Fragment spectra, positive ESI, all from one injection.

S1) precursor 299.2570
top, 50-100%	69.0704 [C5H9+]	81.0703 [C6H9+]	83.0859 [C6H11+]	95.0857 [C7H11+]	97.1014 [C7H13+]
high, 15-50%	55.0548 [C4H7+]	57.0704 [C4H9+]	67.0549 [C5H7+]	71.0860 [C5H11+]	93.0701 [C7H9+]	109.1012 [C8H13+]	111.1171 [C8H15+]	123.1167 [C9H15+]	133.1009 [C10H13+]	147.1164 [C11H15+]	161.1323 [C12H17+]	175.1485	245.2267 [C18H29+]
mid, 4-15%	119.0857 [C9H11+]	121.1014 [C9H13+]	135.1166 [C10H15+]	149.1322 [C11H17+]
Interpretation: Composition C18H35O3+; not identified further. Estimated probability 1.00. tR 644 s.

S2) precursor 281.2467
top, 50-100%	69.0704 [C5H9+]	81.0703 [C6H9+]	83.0859 [C6H11+]	95.0857 [C7H11+]	97.1014 [C7H13+]	149.0230	150.0264
high, 15-50%	55.0550 [C4H7+]	57.0707 [C4H9+]	67.0549 [C5H7+]	93.0702 [C7H9+]	105.0701 [C8H9+]	107.0854 [C8H11+]	109.1011 [C8H13+]	111.1169 [C8H15+]	121.1012 [C9H13+]	133.1011 [C10H13+]	135.1168 [C10H15+]	147.1163 [C11H15+]	161.1320	175.1478	245.2254 [C18H29+]
Interpretation: Composition C18H33O2+; not identified further. Class: Fatty Acyls. Estimated probability 0.99. tR 647 s.

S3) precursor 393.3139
top, 50-100%	268.1814 [C19H24O+•]	393.3144 [C28H41O+ precursor]
high, 15-50%	69.0705 [C5H9+]	269.1863
mid, 4-15%	83.0860 [C6H11+]	109.1013 [C8H13+]	173.0959 [C12H13O+]	199.1114 [C14H15O+]	211.1478 [C16H19+]	253.1582 [C18H21O+]	267.1738 [C19H23O+]
low, 0-4%	57.0706	81.0704	95.0858	121.1012	123.1168	215.1429	227.1426	241.1584	251.1789	335.2707
Interpretation: Composition C28H41O+; not identified further. Estimated probability 0.95. tR 652 s.

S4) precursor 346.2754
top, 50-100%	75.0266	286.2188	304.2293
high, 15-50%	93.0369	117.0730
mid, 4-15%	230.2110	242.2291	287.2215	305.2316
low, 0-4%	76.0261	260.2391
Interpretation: Unknown. tR 656 s.

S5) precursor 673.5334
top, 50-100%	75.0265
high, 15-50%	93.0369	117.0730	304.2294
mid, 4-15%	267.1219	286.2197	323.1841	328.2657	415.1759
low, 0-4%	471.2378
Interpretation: Not annotated. tR 659 s.

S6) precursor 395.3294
top, 50-100%	69.0705 [C5H9+]
high, 15-50%	83.0860 [C6H11+]	211.1477 [C16H19+]	251.1787 [C19H23+]	269.1862
mid, 4-15%	57.0706 [C4H9+]	67.0549 [C5H7+]	81.0703 [C6H9+]	95.0859 [C7H11+]	109.1014 [C8H13+]	157.1008 [C12H13+]	185.1323 [C14H17+]	197.1319 [C15H17+]	199.1478 [C15H19+]	213.1637 [C16H21+]	223.1477 [C17H19+]	253.1943 [C19H25+]	268.1808 [C19H24O+•]	270.1907	293.2256 [C22H29+]	377.3188 [C28H41+]	395.3265 [C28H43O+ precursor]
Interpretation: Composition C28H43O+; not identified further. Class: Steroids and steroid derivatives. Estimated probability 1.00. tR 667 s.

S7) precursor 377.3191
top, 50-100%	157.1008 [C12H13+]	159.1164 [C12H15+]	377.3188 [C28H41+ precursor]
high, 15-50%	69.0704 [C5H9+]	171.1164 [C13H15+]
mid, 4-15%	81.0702 [C6H9+]	83.0859 [C6H11+]	95.0856 [C7H11+]	107.0857 [C8H11+]	109.1012 [C8H13+]	121.1011 [C9H13+]	123.1166 [C9H15+]	135.1165 [C10H15+]	149.1322 [C11H17+]	160.1200	183.1169 [C14H15+]	197.1320 [C15H17+]	211.1473 [C16H19+]	251.1789 [C19H23+]	252.1854	253.1944 [C19H25+]
low, 0-4%	173.1322 [C13H17+]
Interpretation: Composition C28H41+; not identified further. Estimated probability 0.99. tR 668 s.
Structure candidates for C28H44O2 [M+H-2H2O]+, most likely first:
- CC1=C(C=CC2=CCCC3(C)C2CCC3C(C)C=CC(C)C(C)C)CC(O)CC1O (6%)
- CC(C)C(C)C=CC(C)C1CCC2C3=C(CCC21C)C1(C)CCC(O)CC1(O)C=C3 (in silico) (5%)
- other (89%)

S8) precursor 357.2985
top, 50-100%	69.0704 [C5H9+]	81.0703 [C6H9+]	95.0859 [C7H11+]	97.1014 [C7H13+]	109.1014 [C8H13+]	121.1010 [C9H13+]	135.1165 [C10H15+]	247.2413 [C18H31+]
high, 15-50%	57.0706 [C4H9+]	67.0548 [C5H7+]	83.0861 [C6H11+]	93.0702 [C7H9+]	107.0859 [C8H11+]	149.1326 [C11H17+]	161.0963 [C11H13O+]	265.2533 [C18H33O+]	339.2895 [C21H39O3+]
mid, 4-15%	55.0550 [C4H7+]	79.0548 [C6H7+]	111.0802 [C7H11O+]	123.1167 [C9H15+]	249.1842
Interpretation: Lipid MG 18:1 (C21H40O4, [M+H]+); chains and positions are not fixed. Estimated probability 0.96. tR 669 s.

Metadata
Listed for the study as a whole: Bacteria, Fungi
Mass spectrometer: Q Exactive Plus
Setting: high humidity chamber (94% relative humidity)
Material: building material coupon swab
Data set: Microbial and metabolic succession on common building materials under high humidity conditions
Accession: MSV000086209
